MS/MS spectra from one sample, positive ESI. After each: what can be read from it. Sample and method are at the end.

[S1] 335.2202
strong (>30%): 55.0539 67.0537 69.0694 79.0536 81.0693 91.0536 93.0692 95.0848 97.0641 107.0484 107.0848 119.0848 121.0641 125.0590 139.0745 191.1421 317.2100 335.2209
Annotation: Ion C20H31O4+, likely [M+H]+ of C20H30O4; structure open. Estimated probability 0.70. Elutes at 12.5 min.
Peaks:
m/z 55.0539 C4H7+
m/z 67.0537 C5H7+
m/z 69.0694 C5H9+
m/z 79.0536 C6H7+
m/z 81.0693 C6H9+
m/z 91.0536 C7H7+
m/z 93.0692 C7H9+
m/z 95.0848 C7H11+
m/z 97.0641 C6H9O+
m/z 107.0484 C7H7O+
m/z 107.0848 C8H11+
m/z 119.0848 C9H11+
m/z 121.0641 C8H9O+
m/z 125.0590 C7H9O2+
m/z 139.0745 C8H11O2+
m/z 191.1421 C13H19O+
m/z 317.2100 C20H29O3+
m/z 335.2209 C20H31O4+ (precursor)

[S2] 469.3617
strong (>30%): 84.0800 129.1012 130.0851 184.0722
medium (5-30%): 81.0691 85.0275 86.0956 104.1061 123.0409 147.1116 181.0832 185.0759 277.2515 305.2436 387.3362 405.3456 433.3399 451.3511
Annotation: Formula only (level 4): C26H48N2O5, [M+H]+. Elutes at 12.5 min.
Peaks:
m/z 81.0691 C6H9+
m/z 84.0800 C5H10N+
m/z 85.0275 C4H5O2+
m/z 86.0956 C5H12N+
m/z 104.1061 C5H14NO+
m/z 129.1012 C6H13N2O+
m/z 130.0851 C6H12NO2+
m/z 147.1116 C6H15N2O2+
m/z 184.0722 C9H12O4+•
m/z 277.2515 C19H33O+
m/z 405.3456 C25H45N2O2+
m/z 433.3399 C26H45N2O3+
m/z 451.3511 C26H47N2O4+

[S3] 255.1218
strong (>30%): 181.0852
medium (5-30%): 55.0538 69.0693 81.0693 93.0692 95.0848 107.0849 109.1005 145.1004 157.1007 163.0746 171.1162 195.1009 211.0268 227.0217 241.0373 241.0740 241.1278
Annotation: Composition C13H19O5+; not identified further. Estimated probability 0.96. Elutes at 12.5 min.
Peaks:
m/z 55.0538 C4H7+
m/z 69.0693 C5H9+
m/z 81.0693 C6H9+
m/z 93.0692 C7H9+
m/z 95.0848 C7H11+
m/z 107.0849 C8H11+
m/z 109.1005 C8H13+
m/z 145.1004 C11H13+
m/z 157.1007 C12H13+
m/z 163.0746 C10H11O2+
m/z 181.0852 C10H13O3+
m/z 195.1009 C11H15O3+

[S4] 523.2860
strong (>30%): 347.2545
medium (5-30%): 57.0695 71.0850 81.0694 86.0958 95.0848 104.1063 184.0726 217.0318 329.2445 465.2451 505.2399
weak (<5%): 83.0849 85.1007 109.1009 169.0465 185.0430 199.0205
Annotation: Ion C26H44NaO9+, likely [M+Na]+ of C26H44O9; structure open. Estimated probability 0.94. Elutes at 12.6 min.
Peaks:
m/z 57.0695 C4H9+
m/z 71.0850 C5H11+
m/z 81.0694 C6H9+
m/z 95.0848 C7H11+
m/z 184.0726 C9H12O4+•
m/z 217.0318 C8H9O7+
m/z 329.2445 C22H33O2+

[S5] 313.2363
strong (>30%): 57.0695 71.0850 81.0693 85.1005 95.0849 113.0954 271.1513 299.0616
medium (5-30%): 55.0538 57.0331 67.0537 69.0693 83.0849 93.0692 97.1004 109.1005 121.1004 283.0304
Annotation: Composition C18H33O4+; not identified further. Estimated probability 0.95. Elutes at 12.6 min.
Peaks:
m/z 55.0538 C4H7+
m/z 57.0331 C3H5O+
m/z 57.0695 C4H9+
m/z 67.0537 C5H7+
m/z 69.0693 C5H9+
m/z 71.0850 C5H11+
m/z 81.0693 C6H9+
m/z 83.0849 C6H11+
m/z 85.1005 C6H13+
m/z 93.0692 C7H9+
m/z 95.0849 C7H11+
m/z 97.1004 C7H13+
m/z 109.1005 C8H13+
m/z 113.0954 C7H13O+
m/z 121.1004 C9H13+

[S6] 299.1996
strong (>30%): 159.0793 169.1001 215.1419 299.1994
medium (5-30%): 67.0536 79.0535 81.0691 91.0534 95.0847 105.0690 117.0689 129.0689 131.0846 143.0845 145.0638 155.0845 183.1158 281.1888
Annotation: Composition C20H27O2+; not identified further. Estimated probability 1.00. Elutes at 12.6 min.
Peaks:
m/z 67.0536 C5H7+
m/z 79.0535 C6H7+
m/z 81.0691 C6H9+
m/z 91.0534 C7H7+
m/z 95.0847 C7H11+
m/z 105.0690 C8H9+
m/z 117.0689 C9H9+
m/z 129.0689 C10H9+
m/z 131.0846 C10H11+
m/z 143.0845 C11H11+
m/z 145.0638 C10H9O+
m/z 155.0845 C12H11+
m/z 159.0793 C11H11O+
m/z 169.1001 C13H13+
m/z 183.1158 C14H15+
m/z 215.1419 C15H19O+
m/z 281.1888 C20H25O+
m/z 299.1994 C20H27O2+ (precursor)

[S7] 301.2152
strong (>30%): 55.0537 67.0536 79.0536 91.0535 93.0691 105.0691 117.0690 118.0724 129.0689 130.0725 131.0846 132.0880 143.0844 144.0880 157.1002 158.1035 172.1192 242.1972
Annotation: Composition C20H29O2+; not identified further. Estimated probability 0.98. Elutes at 12.6 min.
Peaks:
m/z 55.0537 C4H7+
m/z 67.0536 C5H7+
m/z 79.0536 C6H7+
m/z 91.0535 C7H7+
m/z 93.0691 C7H9+
m/z 105.0691 C8H9+
m/z 117.0690 C9H9+
m/z 129.0689 C10H9+
m/z 131.0846 C10H11+
m/z 143.0844 C11H11+
m/z 157.1002 C12H13+

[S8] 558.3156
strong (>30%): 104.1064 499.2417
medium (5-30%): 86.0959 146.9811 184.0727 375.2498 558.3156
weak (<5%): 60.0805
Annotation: Ion C26H50NNaO8P+, likely [M+Na]+ of C26H50NO8P; structure open. Estimated probability 0.98. Elutes at 12.6 min.
Peaks:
m/z 86.0959 C5H12N+
m/z 104.1064 C5H14NO+
m/z 146.9811 C2H5NaO4P+
m/z 375.2498 C23H35O4+
m/z 558.3156 C26H50NNaO8P+ (precursor)

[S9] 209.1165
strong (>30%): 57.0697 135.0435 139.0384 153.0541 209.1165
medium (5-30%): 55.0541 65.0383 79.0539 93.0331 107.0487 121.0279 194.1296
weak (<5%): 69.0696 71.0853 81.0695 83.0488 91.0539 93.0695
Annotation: Composition C12H17O3+; not identified further. Estimated probability 0.99. Elutes at 12.7 min.
Peaks:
m/z 55.0541 C4H7+
m/z 57.0697 C4H9+
m/z 65.0383 C5H5+
m/z 69.0696 C5H9+
m/z 71.0853 C5H11+
m/z 79.0539 C6H7+
m/z 81.0695 C6H9+
m/z 83.0488 C5H7O+
m/z 93.0331 C6H5O+
m/z 107.0487 C7H7O+
m/z 121.0279 C7H5O2+
m/z 135.0435 C8H7O2+
m/z 139.0384 C7H7O3+
m/z 153.0541 C8H9O3+
m/z 209.1165 C12H17O3+ (precursor)

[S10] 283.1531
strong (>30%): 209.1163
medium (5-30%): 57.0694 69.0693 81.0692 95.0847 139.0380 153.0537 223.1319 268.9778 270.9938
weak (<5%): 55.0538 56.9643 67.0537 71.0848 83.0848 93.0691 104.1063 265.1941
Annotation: Ion C15H23O5+, likely [M+H]+ of C15H22O5; structure open. Estimated probability 0.95. Elutes at 12.7 min.
Chance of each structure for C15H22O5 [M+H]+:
CCCCCc1cc(C(=O)OC)c(CCC(=O)OC)o1: 0.17
something else: 0.83
Peaks:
m/z 55.0538 C4H7+
m/z 57.0694 C4H9+
m/z 67.0537 C5H7+
m/z 69.0693 C5H9+
m/z 71.0848 C5H11+
m/z 81.0692 C6H9+
m/z 93.0691 C7H9+
m/z 95.0847 C7H11+
m/z 139.0380 C7H7O3+
m/z 153.0537 C8H9O3+
m/z 209.1163 C12H17O3+
m/z 223.1319 C13H19O3+

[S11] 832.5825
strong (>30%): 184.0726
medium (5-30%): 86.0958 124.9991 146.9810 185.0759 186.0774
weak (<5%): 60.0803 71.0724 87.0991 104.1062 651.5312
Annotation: Lipid PC 40:7 (C48H82NO8P, [M+H]+); chains and positions are not fixed. Estimated probability 0.90. Elutes at 12.7 min.
Peaks:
m/z 60.0803 C3H10N+
m/z 86.0958 C5H12N+
m/z 124.9991 C2H6O4P+
m/z 184.0726 C5H15NO4P+

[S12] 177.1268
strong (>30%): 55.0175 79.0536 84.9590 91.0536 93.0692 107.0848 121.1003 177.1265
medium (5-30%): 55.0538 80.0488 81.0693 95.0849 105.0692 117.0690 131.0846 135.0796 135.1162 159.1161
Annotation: Composition C12H17O+; not identified further. Estimated probability 1.00. Elutes at 12.7 min.
Peaks:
m/z 55.0175 C3H3O+
m/z 55.0538 C4H7+
m/z 79.0536 C6H7+
m/z 81.0693 C6H9+
m/z 91.0536 C7H7+
m/z 93.0692 C7H9+
m/z 95.0849 C7H11+
m/z 105.0692 C8H9+
m/z 107.0848 C8H11+
m/z 117.0690 C9H9+
m/z 121.1003 C9H13+
m/z 131.0846 C10H11+
m/z 135.0796 C9H11O+
m/z 135.1162 C10H15+
m/z 159.1161 C12H15+
m/z 177.1265 C12H17O+ (precursor)

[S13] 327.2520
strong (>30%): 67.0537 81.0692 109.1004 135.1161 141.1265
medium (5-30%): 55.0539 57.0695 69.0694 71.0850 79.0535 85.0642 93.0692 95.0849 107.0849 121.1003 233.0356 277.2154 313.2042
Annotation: Ion C19H35O4+, likely [M+H]+ of C19H34O4; structure open. Estimated probability 0.94. Elutes at 12.8 min.
Chance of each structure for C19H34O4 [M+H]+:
CCCCCC(=O)CCCC(=O)CCCCCCCC(=O)OC (in silico): 0.12
something else: 0.88
Peaks:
m/z 55.0539 C4H7+
m/z 57.0695 C4H9+
m/z 67.0537 C5H7+
m/z 69.0694 C5H9+
m/z 71.0850 C5H11+
m/z 79.0535 C6H7+
m/z 81.0692 C6H9+
m/z 85.0642 C5H9O+
m/z 93.0692 C7H9+
m/z 95.0849 C7H11+
m/z 107.0849 C8H11+
m/z 109.1004 C8H13+
m/z 121.1003 C9H13+
m/z 135.1161 C10H15+
m/z 141.1265 C9H17O+

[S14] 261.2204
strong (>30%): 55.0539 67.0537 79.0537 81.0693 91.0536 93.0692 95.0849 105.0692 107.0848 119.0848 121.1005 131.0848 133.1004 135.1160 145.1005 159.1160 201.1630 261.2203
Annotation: Composition C18H29O+; not identified further. Estimated probability 1.00. Elutes at 12.9 min.
Peaks:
m/z 55.0539 C4H7+
m/z 67.0537 C5H7+
m/z 79.0537 C6H7+
m/z 81.0693 C6H9+
m/z 91.0536 C7H7+
m/z 93.0692 C7H9+
m/z 95.0849 C7H11+
m/z 105.0692 C8H9+
m/z 107.0848 C8H11+
m/z 119.0848 C9H11+
m/z 121.1005 C9H13+
m/z 131.0848 C10H11+
m/z 133.1004 C10H13+
m/z 135.1160 C10H15+
m/z 145.1005 C11H13+
m/z 159.1160 C12H15+
m/z 201.1630 C15H21+
m/z 261.2203 C18H29O+ (precursor)

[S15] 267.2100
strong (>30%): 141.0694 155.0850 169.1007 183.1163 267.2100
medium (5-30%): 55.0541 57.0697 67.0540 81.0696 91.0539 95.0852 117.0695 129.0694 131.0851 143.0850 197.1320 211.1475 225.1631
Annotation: Composition C20H27+; not identified further. Estimated probability 0.98. Elutes at 12.9 min.
Peaks:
m/z 55.0541 C4H7+
m/z 57.0697 C4H9+
m/z 67.0540 C5H7+
m/z 81.0696 C6H9+
m/z 91.0539 C7H7+
m/z 95.0852 C7H11+
m/z 117.0695 C9H9+
m/z 129.0694 C10H9+
m/z 131.0851 C10H11+
m/z 141.0694 C11H9+
m/z 143.0850 C11H11+
m/z 155.0850 C12H11+
m/z 169.1007 C13H13+
m/z 183.1163 C14H15+
m/z 197.1320 C15H17+
m/z 211.1475 C16H19+
m/z 225.1631 C17H21+
m/z 267.2100 C20H27+ (precursor)

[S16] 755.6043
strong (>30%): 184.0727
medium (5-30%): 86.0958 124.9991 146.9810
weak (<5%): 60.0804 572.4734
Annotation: Lipid SM 38:3;O2 (C43H83N2O6P, [M+H]+); chains and positions are not fixed. Estimated probability 0.96. Elutes at 12.9 min.
Peaks:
m/z 86.0958 C5H12N+
m/z 124.9991 C2H6O4P+
m/z 184.0727 C5H15NO4P+

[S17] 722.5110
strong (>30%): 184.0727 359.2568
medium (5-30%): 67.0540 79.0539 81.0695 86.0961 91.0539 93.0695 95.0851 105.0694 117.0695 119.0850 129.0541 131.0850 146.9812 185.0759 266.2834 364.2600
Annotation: Composition C41H73NO7P+; not identified further. Estimated probability 1.00. Elutes at 12.9 min.
Peaks:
m/z 67.0540 C5H7+
m/z 79.0539 C6H7+
m/z 81.0695 C6H9+
m/z 86.0961 C5H12N+
m/z 91.0539 C7H7+
m/z 93.0695 C7H9+
m/z 95.0851 C7H11+
m/z 105.0694 C8H9+
m/z 117.0695 C9H9+
m/z 119.0850 C9H11+
m/z 129.0541 C6H9O3+
m/z 131.0850 C10H11+
m/z 184.0727 C5H15NO4P+
m/z 359.2568 C23H35O3+
m/z 364.2600 C25H34NO+

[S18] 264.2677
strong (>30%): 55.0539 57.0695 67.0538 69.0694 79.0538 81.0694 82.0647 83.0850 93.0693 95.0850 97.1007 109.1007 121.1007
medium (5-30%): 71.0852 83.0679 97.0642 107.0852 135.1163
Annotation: Composition C18H34N+; not identified further. Estimated probability 1.00. Elutes at 12.9 min.
Peaks:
m/z 55.0539 C4H7+
m/z 57.0695 C4H9+
m/z 67.0538 C5H7+
m/z 69.0694 C5H9+
m/z 71.0852 C5H11+
m/z 79.0538 C6H7+
m/z 81.0694 C6H9+
m/z 82.0647 C5H8N+
m/z 83.0850 C6H11+
m/z 93.0693 C7H9+
m/z 95.0850 C7H11+
m/z 97.1007 C7H13+
m/z 107.0852 C8H11+
m/z 109.1007 C8H13+
m/z 121.1007 C9H13+
m/z 135.1163 C10H15+

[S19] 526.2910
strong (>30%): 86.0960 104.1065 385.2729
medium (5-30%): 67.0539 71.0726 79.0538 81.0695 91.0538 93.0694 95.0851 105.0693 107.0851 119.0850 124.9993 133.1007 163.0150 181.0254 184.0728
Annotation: Composition C27H45NO7P+; not identified further. Estimated probability 0.96. Elutes at 13.0 min.
Peaks:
m/z 67.0539 C5H7+
m/z 79.0538 C6H7+
m/z 81.0695 C6H9+
m/z 86.0960 C5H12N+
m/z 91.0538 C7H7+
m/z 93.0694 C7H9+
m/z 95.0851 C7H11+
m/z 104.1065 C5H14NO+
m/z 105.0693 C8H9+
m/z 107.0851 C8H11+
m/z 119.0850 C9H11+
m/z 124.9993 C2H6O4P+
m/z 133.1007 C10H13+
m/z 163.0150 C5H8O4P+
m/z 181.0254 C5H10O5P+
m/z 184.0728 C5H15NO4P+

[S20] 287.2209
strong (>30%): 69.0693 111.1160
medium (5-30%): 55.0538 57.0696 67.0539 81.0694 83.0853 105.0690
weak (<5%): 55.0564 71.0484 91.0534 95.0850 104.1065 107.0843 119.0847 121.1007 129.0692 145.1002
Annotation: Putatively 2,2,4-Trimethyl-1,3-pentadienol diisobutyrate (C16H30O4, [M+H]+): CC(C)C(=O)OCC(C)(C)C(OC(=O)C(C)C)C(C)C A positional isomer or stereoisomer could give the same spectrum. Elutes at 13.1 min.
Peaks:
m/z 55.0538 C4H7+
m/z 69.0693 C5H9+
m/z 71.0484 C4H7O+
m/z 83.0853 C6H11+
m/z 111.1160 C8H15+

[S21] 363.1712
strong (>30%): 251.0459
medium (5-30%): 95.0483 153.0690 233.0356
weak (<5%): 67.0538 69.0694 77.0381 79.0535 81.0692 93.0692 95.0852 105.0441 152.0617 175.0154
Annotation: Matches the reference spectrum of 2-Ethylhexyl diphenyl phosphate. Formula C20H27O4P, ion [M+H]+, structure CCCCC(CC)COP(=O)(Oc1ccccc1)Oc1ccccc1. Elutes at 13.2 min.
Peaks:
m/z 77.0381 C6H5+ phenyl
m/z 95.0483 C6H7O+
m/z 153.0690 C12H9+
m/z 251.0459 C12H12O4P+

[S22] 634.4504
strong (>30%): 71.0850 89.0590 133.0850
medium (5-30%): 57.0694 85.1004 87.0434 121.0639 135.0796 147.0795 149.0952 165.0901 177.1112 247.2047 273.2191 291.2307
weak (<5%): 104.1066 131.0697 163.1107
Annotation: [M+NH4]+ of Nonoxynol-9 (C33H60O10); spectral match. CCCCCCCCCc1ccc(OCCOCCOCCOCCOCCOCCOCCOCCOCCO)cc1. Elutes at 13.2 min.
Peaks:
m/z 57.0694 C4H9+
m/z 71.0850 C5H11+
m/z 85.1004 C6H13+
m/z 87.0434 C4H7O2+
m/z 89.0590 C4H9O2+
m/z 121.0639 C8H9O+
m/z 131.0697 C6H11O3+
m/z 133.0850 C6H13O3+
m/z 135.0796 C9H11O+
m/z 147.0795 C10H11O+
m/z 149.0952 C10H13O+
m/z 163.1107 C11H15O+
m/z 165.0901 C10H13O2+
m/z 177.1112 C8H17O4+
m/z 247.2047 C17H27O+
m/z 273.2191 C19H29O+
m/z 291.2307 C19H31O2+

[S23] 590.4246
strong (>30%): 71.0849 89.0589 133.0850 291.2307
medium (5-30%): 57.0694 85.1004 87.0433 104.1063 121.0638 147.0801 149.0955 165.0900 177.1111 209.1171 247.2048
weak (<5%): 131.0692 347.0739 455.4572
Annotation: Ion C31H60NO9+, likely [M+NH4]+ of C31H56O9; structure open. Estimated probability 0.98. Elutes at 13.2 min.
Chance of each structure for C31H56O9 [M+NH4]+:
CCCCCCCCCc1ccc(OCCOCCOCCOCCOCCOCCOCCOCCO)cc1: 0.42
CCCCCCC(C)(C)c1ccc(OCCOCCOCCOCCOCCOCCOCCOCCO)cc1: 0.07
CCC(C)CCC(CC)c1ccc(OCCOCCOCCOCCOCCOCCOCCOCCO)cc1: 0.03
something else: 0.48
Peaks:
m/z 57.0694 C4H9+
m/z 71.0849 C5H11+
m/z 85.1004 C6H13+
m/z 87.0433 C4H7O2+
m/z 121.0638 C8H9O+
m/z 147.0801 C10H11O+
m/z 149.0955 C10H13O+
m/z 165.0900 C10H13O2+
m/z 247.2048 C17H27O+
m/z 291.2307 C19H31O2+

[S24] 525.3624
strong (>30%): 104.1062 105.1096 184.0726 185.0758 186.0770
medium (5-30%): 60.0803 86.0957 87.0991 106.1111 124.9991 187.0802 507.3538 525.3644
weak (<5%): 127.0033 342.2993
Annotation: C25H54N2O7P+ fits the precursor and fragments; [M+H]+ of C25H53N2O7P. Structure not assigned. Elutes at 13.3 min.
Peaks:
m/z 60.0803 C3H10N+
m/z 86.0957 C5H12N+
m/z 104.1062 C5H14NO+
m/z 124.9991 C2H6O4P+
m/z 184.0726 C5H15NO4P+
m/z 186.0770 C11H10N2O+•
m/z 507.3538 C25H52N2O6P+
m/z 525.3644 C25H54N2O7P+ (precursor)

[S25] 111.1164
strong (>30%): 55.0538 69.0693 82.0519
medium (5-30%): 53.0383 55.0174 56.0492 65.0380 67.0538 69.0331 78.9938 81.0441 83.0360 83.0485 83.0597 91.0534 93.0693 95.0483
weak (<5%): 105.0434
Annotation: Composition C8H15+; not identified further. Estimated probability 0.97. Elutes at 13.4 min.
Peaks:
m/z 53.0383 C4H5+
m/z 55.0538 C4H7+
m/z 67.0538 C5H7+
m/z 69.0693 C5H9+

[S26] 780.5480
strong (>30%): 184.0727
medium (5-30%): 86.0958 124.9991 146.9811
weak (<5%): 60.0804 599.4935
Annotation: Composition C42H80NNaO8P+; not identified further. This ion alone may not settle the call. Estimated probability 0.93. Elutes at 13.5 min.
Peaks:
m/z 86.0958 C5H12N+
m/z 146.9811 C2H5NaO4P+

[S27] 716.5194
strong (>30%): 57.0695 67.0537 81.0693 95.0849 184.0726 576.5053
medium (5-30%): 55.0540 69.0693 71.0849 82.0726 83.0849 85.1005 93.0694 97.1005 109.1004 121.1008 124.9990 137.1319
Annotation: Composition C39H75NO8P+; not identified further. Estimated probability 1.00. Elutes at 13.5 min.
Peaks:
m/z 55.0540 C4H7+
m/z 57.0695 C4H9+
m/z 67.0537 C5H7+
m/z 69.0693 C5H9+
m/z 71.0849 C5H11+
m/z 81.0693 C6H9+
m/z 83.0849 C6H11+
m/z 85.1005 C6H13+
m/z 93.0694 C7H9+
m/z 95.0849 C7H11+
m/z 97.1005 C7H13+
m/z 109.1004 C8H13+
m/z 121.1008 C9H13+
m/z 124.9990 C2H6O4P+
m/z 137.1319 C10H17+
m/z 184.0726 C5H15NO4P+
m/z 576.5053 C37H68O4+•

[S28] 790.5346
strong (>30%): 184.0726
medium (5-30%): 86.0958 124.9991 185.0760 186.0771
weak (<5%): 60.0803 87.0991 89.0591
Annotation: Composition C45H77NO8P+; not identified further. Estimated probability 1.00. Elutes at 13.5 min.
Peaks:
m/z 86.0958 C5H12N+
m/z 124.9991 C2H6O4P+
m/z 184.0726 C5H15NO4P+

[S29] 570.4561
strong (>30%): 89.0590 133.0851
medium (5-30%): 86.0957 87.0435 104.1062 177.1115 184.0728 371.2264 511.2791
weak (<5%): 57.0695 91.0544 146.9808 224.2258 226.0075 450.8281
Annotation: Composition C29H64NO9+; not identified further. Class: Organooxygen compounds. Estimated probability 0.97. Elutes at 13.5 min.
Peaks:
m/z 87.0435 C4H7O2+
m/z 89.0590 C4H9O2+
m/z 133.0851 C6H13O3+
m/z 177.1115 C8H17O4+

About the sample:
Species: Homo sapiens
Acquired on: Orbitrap Fusion Lumos
Study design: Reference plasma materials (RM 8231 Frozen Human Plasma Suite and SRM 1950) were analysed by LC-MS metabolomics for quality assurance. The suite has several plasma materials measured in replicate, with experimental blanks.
Group: suite 3 material C
Extract: cold ethanol protein precipitation
Material: plasma (NIST RM 8231 suite)
Method: C18 HSS T3, positive mode
Project: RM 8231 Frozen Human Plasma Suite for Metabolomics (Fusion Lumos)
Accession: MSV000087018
